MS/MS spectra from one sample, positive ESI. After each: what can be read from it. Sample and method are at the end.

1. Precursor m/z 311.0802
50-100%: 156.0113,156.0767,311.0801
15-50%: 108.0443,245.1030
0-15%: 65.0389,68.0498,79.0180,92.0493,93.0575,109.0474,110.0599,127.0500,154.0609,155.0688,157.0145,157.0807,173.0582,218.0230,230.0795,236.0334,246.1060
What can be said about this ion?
C12H14N4O4S, seen as [M+H]+. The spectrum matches Sulfadimethoxine, COc1cc(NS(=O)(=O)c2ccc(N)cc2)nc(OC)n1 (MSI level 2). The spectrum does not separate it from Sulfadoxine (COc1ncnc(NS(=O)(=O)c2ccc(N)cc2)c1OC). RT 3.6 min.
Peaks:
  65.0389 C5H5+
  92.0493 C6H6N+
  108.0443 C6H6NO+
  110.0599 C6H8NO+
  127.0500 C5H7N2O2+
  154.0609 C6H8N3O2+
  156.0113 C6H6NO2S+
  156.0767 C6H10N3O2+
  218.0230 C6H8N3O4S+
  245.1030 C12H13N4O2+
  311.0801 C12H15N4O4S+ precursor

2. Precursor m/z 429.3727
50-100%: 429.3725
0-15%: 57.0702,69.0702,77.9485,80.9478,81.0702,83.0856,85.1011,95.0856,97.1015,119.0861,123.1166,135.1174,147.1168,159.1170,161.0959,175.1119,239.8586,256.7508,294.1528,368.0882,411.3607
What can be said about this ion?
Composition C29H49O2+; not identified further. Likely class: Steroids and steroid derivatives. Estimated probability 0.98. RT 4.1 min.
Peaks:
  57.0702 C4H9+
  69.0702 C5H9+
  81.0702 C6H9+
  83.0856 C6H11+
  85.1011 C6H13+
  95.0856 C7H11+
  97.1015 C7H13+
  119.0861 C9H11+
  123.1166 C9H15+
  135.1174 C10H15+
  147.1168 C11H15+
  159.1170 C12H15+
  161.0959 C11H13O+
  175.1119 C12H15O+
  411.3607 C29H47O+
  429.3725 C29H49O2+ precursor

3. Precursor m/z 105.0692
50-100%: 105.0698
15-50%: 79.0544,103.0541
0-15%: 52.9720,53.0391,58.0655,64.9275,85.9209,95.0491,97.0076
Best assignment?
Composition C8H9+; not identified further. Estimated probability 1.00. RT 4.3 min.
Peaks:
  53.0391 C4H5+
  79.0544 C6H7+
  105.0698 C8H9+ precursor

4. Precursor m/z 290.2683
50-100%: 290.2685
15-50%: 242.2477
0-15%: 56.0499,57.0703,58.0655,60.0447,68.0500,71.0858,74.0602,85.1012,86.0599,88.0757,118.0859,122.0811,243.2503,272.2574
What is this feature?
Composition C16H36NO3+; not identified further. Likely class: Organonitrogen compounds. Estimated probability 0.99. RT 5.0 min.
Peaks:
  56.0499 C3H6N+
  57.0703 C4H9+
  58.0655 C3H8N+
  74.0602 C3H8NO+
  88.0757 C4H10NO+
  118.0859 C5H12NO2+
  122.0811 C4H12NO3+
  242.2477 C15H32NO+
  290.2685 C16H36NO3+ precursor

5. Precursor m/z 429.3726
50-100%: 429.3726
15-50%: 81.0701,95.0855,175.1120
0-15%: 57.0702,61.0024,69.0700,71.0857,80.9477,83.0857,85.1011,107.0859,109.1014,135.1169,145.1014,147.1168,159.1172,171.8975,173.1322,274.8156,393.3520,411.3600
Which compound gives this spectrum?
Composition C29H49O2+; not identified further. Estimated probability 1.00. RT 5.6 min.
Peaks:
  57.0702 C4H9+
  69.0700 C5H9+
  71.0857 C5H11+
  81.0701 C6H9+
  83.0857 C6H11+
  85.1011 C6H13+
  95.0855 C7H11+
  107.0859 C8H11+
  109.1014 C8H13+
  135.1169 C10H15+
  145.1014 C11H13+
  147.1168 C11H15+
  159.1172 C12H15+
  173.1322 C13H17+
  175.1120 C12H15O+
  393.3520 C29H45+
  429.3726 C29H49O2+ precursor

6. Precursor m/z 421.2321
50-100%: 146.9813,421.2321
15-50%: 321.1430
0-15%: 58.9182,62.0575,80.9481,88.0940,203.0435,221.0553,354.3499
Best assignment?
Likely formula C18H39O7P ([M+Na]+, ion C18H39NaO7P+). Likely class: Organic phosphoric acids and derivatives. Estimated probability 0.98. RT 6.5 min.
Structure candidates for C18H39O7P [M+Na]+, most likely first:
  Tri(butoxyethyl)phosphate, CCCCOCCOP(=O)(OCCOCCCC)OCCOCCCC, p=17%
  not listed, p=83%
Peaks:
  146.9813 C2H5NaO4P+
  203.0435 C6H13NaO4P+
  221.0553 C6H15NaO5P+
  321.1430 C12H27NaO6P+
  421.2321 C18H39NaO7P+ precursor

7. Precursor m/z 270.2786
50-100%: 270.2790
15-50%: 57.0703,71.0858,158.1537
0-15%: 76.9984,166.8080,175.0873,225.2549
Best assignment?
Likely formula C17H35NO ([M+H]+, ion C17H36NO+). Estimated probability 0.97. RT 7.8 min.
Structure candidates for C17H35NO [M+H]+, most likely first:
  N,N-bis(2-ethylhexyl)formamide, CCCCC(CC)CN(C=O)CC(CC)CCCC, p=28%
  N,N-dioctylformamide, CCCCCCCCN(C=O)CCCCCCCC, p=6%
  N-octylnonanamide, CCCCCCCCNC(=O)CCCCCCCC, p=4%
  not listed, p=62%
Peaks:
  57.0703 C4H9+
  71.0858 C5H11+
  158.1537 C9H20NO+
  270.2790 C17H36NO+ precursor

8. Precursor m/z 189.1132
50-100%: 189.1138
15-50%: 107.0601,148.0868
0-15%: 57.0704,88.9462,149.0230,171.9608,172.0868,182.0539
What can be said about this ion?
Composition C10H13N4+; not identified further. Estimated probability 0.99. RT 8.7 min.
Peaks:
  57.0704 C4H9+
  107.0601 C6H7N2+
  148.0868 C8H10N3+
  172.0868 C10H10N3+
  189.1138 C10H13N4+ precursor

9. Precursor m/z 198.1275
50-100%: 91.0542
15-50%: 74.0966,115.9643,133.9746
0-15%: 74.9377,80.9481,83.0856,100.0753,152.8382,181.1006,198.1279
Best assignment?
Composition C14H16N+; not identified further. Likely class: Benzene and substituted derivatives. Estimated probability 0.97. RT 8.8 min.
Peaks:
  91.0542 C7H7+
  181.1006 C14H13+
  198.1279 C14H16N+ precursor

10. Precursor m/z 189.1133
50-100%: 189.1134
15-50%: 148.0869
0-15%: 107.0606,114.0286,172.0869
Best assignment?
Composition C10H13N4+; not identified further. Estimated probability 0.99. RT 9.2 min.
Peaks:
  107.0606 C6H7N2+
  148.0869 C8H10N3+
  172.0869 C10H10N3+
  189.1134 C10H13N4+ precursor

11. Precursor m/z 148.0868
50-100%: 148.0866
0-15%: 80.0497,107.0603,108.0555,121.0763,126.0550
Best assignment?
Composition C8H10N3+; not identified further. Estimated probability 0.99. RT 11.7 min.
Peaks:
  80.0497 C5H6N+
  107.0603 C6H7N2+
  108.0555 C5H6N3+
  121.0763 C7H9N2+
  148.0866 C8H10N3+ precursor

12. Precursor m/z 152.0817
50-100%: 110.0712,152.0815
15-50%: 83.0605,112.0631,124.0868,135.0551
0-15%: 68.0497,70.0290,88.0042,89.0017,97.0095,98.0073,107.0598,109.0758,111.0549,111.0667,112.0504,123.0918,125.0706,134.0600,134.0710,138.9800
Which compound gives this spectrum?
Composition C7H10N3O+; not identified further. Estimated probability 1.00. RT 11.7 min.
Peaks:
  68.0497 C4H6N+
  83.0605 C4H7N2+
  109.0758 C6H9N2+
  110.0712 C5H8N3+
  111.0549 C5H7N2O+
  124.0868 C6H10N3+
  125.0706 C6H9N2O+
  135.0551 C7H7N2O+
  152.0815 C7H10N3O+ precursor

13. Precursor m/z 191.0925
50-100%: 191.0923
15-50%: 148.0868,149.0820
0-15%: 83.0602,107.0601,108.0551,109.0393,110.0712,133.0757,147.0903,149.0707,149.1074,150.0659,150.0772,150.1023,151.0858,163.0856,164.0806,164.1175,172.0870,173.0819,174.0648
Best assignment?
Composition C9H11N4O+; not identified further. Estimated probability 0.99. RT 11.7 min.
Peaks:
  83.0602 C4H7N2+
  107.0601 C6H7N2+
  108.0551 C5H6N3+
  109.0393 C5H5N2O+
  110.0712 C5H8N3+
  133.0757 C8H9N2+
  148.0868 C8H10N3+
  149.0707 C8H9N2O+
  149.0820 C7H9N4+
  150.0659 C7H8N3O+
  151.0858 C8H11N2O+
  173.0819 C9H9N4+
  191.0923 C9H11N4O+ precursor

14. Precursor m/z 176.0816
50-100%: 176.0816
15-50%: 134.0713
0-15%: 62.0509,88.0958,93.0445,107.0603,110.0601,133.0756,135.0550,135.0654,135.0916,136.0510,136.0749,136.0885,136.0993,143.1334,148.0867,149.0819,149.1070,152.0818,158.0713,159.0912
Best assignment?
Composition C9H10N3O+; not identified further. Estimated probability 0.99. RT 11.7 min.
Peaks:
  93.0445 C5H5N2+
  107.0603 C6H7N2+
  110.0601 C6H8NO+
  133.0756 C8H9N2+
  134.0713 C7H8N3+
  135.0550 C7H7N2O+
  136.0510 C6H6N3O+
  136.0749 C8H10NO+
  148.0867 C8H10N3+
  158.0713 C9H8N3+
  176.0816 C9H10N3O+ precursor

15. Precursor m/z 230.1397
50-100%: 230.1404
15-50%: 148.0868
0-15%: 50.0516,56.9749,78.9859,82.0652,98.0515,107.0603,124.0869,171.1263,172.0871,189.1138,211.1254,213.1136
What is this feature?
Composition C12H16N5+; not identified further. Estimated probability 1.00. RT 11.7 min.
Peaks:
  82.0652 C5H8N+
  107.0603 C6H7N2+
  124.0869 C6H10N3+
  148.0868 C8H10N3+
  172.0871 C10H10N3+
  189.1138 C10H13N4+
  213.1136 C12H13N4+
  230.1404 C12H16N5+ precursor

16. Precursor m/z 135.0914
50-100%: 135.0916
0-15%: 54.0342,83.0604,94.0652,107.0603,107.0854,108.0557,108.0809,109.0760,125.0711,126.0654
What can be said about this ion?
Composition C8H11N2+; not identified further. Estimated probability 1.00. RT 11.7 min.
Peaks:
  54.0342 C3H4N+
  83.0604 C4H7N2+
  94.0652 C6H8N+
  107.0603 C6H7N2+
  108.0809 C7H10N+
  109.0760 C6H9N2+
  135.0916 C8H11N2+ precursor

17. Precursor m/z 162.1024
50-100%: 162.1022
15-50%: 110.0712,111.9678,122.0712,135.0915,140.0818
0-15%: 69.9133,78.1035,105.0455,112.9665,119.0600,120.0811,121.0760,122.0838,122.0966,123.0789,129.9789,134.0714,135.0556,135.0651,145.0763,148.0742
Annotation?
Composition C9H12N3+; not identified further. Estimated probability 0.99. RT 11.7 min.
Peaks:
  105.0455 C6H5N2+
  110.0712 C5H8N3+
  119.0600 C7H7N2+
  120.0811 C8H10N+
  121.0760 C7H9N2+
  122.0712 C6H8N3+
  122.0838 C7H10N2+•
  122.0966 C8H12N+
  123.0789 C6H9N3+•
  134.0714 C7H8N3+
  135.0915 C8H11N2+
  145.0763 C9H9N2+
  162.1022 C9H12N3+ precursor

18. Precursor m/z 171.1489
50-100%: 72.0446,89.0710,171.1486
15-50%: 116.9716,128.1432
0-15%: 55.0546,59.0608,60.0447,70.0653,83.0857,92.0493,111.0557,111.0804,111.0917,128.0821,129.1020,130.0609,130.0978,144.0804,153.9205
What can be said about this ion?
Likely formula C9H18N2O ([M+H]+, ion C9H19N2O+). Estimated probability 0.99. RT 11.8 min.
Structure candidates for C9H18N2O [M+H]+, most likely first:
  3-Cyclohexyl-1,1-dimethylurea, CN(C)C(=O)NC1CCCCC1, p=13%
  not listed, p=87%
Peaks:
  55.0546 C4H7+
  59.0608 C2H7N2+
  60.0447 C2H6NO+
  70.0653 C4H8N+
  72.0446 C3H6NO+
  83.0857 C6H11+
  89.0710 C3H9N2O+
  92.0493 C6H6N+
  111.0804 C7H11O+
  111.0917 C6H11N2+
  128.1432 C8H18N+
  129.1020 C6H13N2O+
  171.1486 C9H19N2O+ precursor

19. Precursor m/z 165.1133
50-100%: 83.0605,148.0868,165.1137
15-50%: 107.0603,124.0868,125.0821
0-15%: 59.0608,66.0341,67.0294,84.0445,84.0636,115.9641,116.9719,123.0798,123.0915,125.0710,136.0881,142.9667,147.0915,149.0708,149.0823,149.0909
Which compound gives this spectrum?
Composition C8H13N4+; not identified further. Estimated probability 1.00. RT 11.8 min.
Peaks:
  59.0608 C2H7N2+
  66.0341 C4H4N+
  83.0605 C4H7N2+
  107.0603 C6H7N2+
  123.0915 C7H11N2+
  124.0868 C6H10N3+
  125.0821 C5H9N4+
  148.0868 C8H10N3+
  149.0823 C7H9N4+
  165.1137 C8H13N4+ precursor

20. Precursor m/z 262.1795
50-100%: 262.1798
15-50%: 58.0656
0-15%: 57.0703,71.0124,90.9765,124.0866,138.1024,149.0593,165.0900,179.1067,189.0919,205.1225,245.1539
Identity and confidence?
Composition C16H24NO2+; not identified further. Estimated probability 1.00. RT 11.8 min.
Peaks:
  57.0703 C4H9+
  58.0656 C3H8N+
  149.0593 C9H9O2+
  165.0900 C10H13O2+
  179.1067 C11H15O2+
  189.0919 C12H13O2+
  205.1225 C13H17O2+
  245.1539 C16H21O2+
  262.1798 C16H24NO2+ precursor

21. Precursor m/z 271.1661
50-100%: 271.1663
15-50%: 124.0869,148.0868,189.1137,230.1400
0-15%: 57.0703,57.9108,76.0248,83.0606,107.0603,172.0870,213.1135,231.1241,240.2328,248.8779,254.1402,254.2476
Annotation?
Composition C14H19N6+; not identified further. Another ion of the same compound would help confirm this. Estimated probability 0.98. RT 11.8 min.
Peaks:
  57.0703 C4H9+
  83.0606 C4H7N2+
  107.0603 C6H7N2+
  124.0869 C6H10N3+
  148.0868 C8H10N3+
  172.0870 C10H10N3+
  189.1137 C10H13N4+
  213.1135 C12H13N4+
  230.1400 C12H16N5+
  254.1402 C14H16N5+
  271.1663 C14H19N6+ precursor

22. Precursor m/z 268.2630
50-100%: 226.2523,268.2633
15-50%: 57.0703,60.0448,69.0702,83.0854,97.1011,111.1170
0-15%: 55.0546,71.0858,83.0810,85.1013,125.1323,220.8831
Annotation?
Composition C17H34NO+; not identified further. Estimated probability 1.00. RT 11.9 min.
Peaks:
  55.0546 C4H7+
  57.0703 C4H9+
  60.0448 C2H6NO+
  69.0702 C5H9+
  71.0858 C5H11+
  83.0854 C6H11+
  85.1013 C6H13+
  97.1011 C7H13+
  111.1170 C8H15+
  125.1323 C9H17+
  226.2523 C15H32N+
  268.2633 C17H34NO+ precursor

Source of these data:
Mass spectrometer: Q Exactive
Study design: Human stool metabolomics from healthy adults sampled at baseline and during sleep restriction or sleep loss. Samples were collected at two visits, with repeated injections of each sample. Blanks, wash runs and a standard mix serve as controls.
Extract: methanol-water (1:1)
Method: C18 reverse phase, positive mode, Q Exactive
Material: six sulfonamide standard mix
Run type: standard
Title: ONR Primary - Stool
